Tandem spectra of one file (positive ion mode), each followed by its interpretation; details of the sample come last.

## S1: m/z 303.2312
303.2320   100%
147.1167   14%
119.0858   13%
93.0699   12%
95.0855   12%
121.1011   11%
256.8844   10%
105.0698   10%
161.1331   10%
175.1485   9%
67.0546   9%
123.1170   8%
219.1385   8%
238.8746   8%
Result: Composition C20H31O2+; not identified further. Likely class: Fatty Acyls. It comes off at 447 s.
Peak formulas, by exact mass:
  303.2320 C20H31O2+ precursor
  219.1385 C14H19O2+
  175.1485 C13H19+
  161.1331 C12H17+
  147.1167 C11H15+
  123.1170 C9H15+
  121.1011 C9H13+
  119.0858 C9H11+
  105.0698 C8H9+
  95.0855 C7H11+
  93.0699 C7H9+
  67.0546 C5H7+

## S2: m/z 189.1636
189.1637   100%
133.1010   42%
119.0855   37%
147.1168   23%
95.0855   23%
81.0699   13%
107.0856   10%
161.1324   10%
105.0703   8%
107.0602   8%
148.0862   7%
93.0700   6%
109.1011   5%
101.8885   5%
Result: Composition C14H21+; not identified further. It comes off at 436 s.
Peak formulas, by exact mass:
  189.1637 C14H21+ precursor
  161.1324 C12H17+
  147.1168 C11H15+
  133.1010 C10H13+
  119.0855 C9H11+
  109.1011 C8H13+
  107.0856 C8H11+
  105.0703 C8H9+
  95.0855 C7H11+
  93.0700 C7H9+
  81.0699 C6H9+

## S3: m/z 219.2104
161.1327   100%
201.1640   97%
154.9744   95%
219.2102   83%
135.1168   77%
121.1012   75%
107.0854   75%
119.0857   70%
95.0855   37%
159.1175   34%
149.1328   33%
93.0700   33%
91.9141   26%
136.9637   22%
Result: Composition C16H27+; not identified further. It comes off at 435 s.
Peak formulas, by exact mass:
  219.2102 C16H27+ precursor
  161.1327 C12H17+
  149.1328 C11H17+
  135.1168 C10H15+
  121.1012 C9H13+
  119.0857 C9H11+
  107.0854 C8H11+
  95.0855 C7H11+
  93.0700 C7H9+

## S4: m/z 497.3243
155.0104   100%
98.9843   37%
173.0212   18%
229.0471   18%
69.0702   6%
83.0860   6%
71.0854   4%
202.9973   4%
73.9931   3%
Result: [M+H]+ of LPG O-18:1, C24H49O8P. It comes off at 444 s.
Peak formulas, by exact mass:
  229.0471 C6H14O7P+
  173.0212 C3H10O6P+
  155.0104 C3H8O5P+
  98.9843 H4O4P+
  83.0860 C6H11+
  69.0702 C5H9+

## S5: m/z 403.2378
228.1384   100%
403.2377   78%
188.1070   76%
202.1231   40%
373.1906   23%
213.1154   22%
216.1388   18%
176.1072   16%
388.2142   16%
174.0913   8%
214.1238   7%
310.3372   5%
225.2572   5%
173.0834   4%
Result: Tentative composition C26H31N2O2+. It comes off at 446 s.
Peak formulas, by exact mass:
  403.2377 C26H31N2O2+ precursor
  388.2142 C25H28N2O2+•
  373.1906 C24H25N2O2+
  228.1384 C15H18NO+
  216.1388 C14H18NO+
  213.1154 C14H15NO+•
  202.1231 C13H16NO+
  188.1070 C12H14NO+
  176.1072 C11H14NO+
  174.0913 C11H12NO+

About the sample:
Source: Mus musculus
Mass spectrometer: Q Exactive
Method: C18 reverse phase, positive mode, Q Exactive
Material: feces
Time: day -1
Latitude and longitude as deposited: 40.10 N, 107.25 W
Social defeat: SD
Treatment: vehicle (borate-buffered saline)
Strain: C57BL/6N
Setting: chronic disruption of rhythms
Project: ONR Primary - Stool
Repository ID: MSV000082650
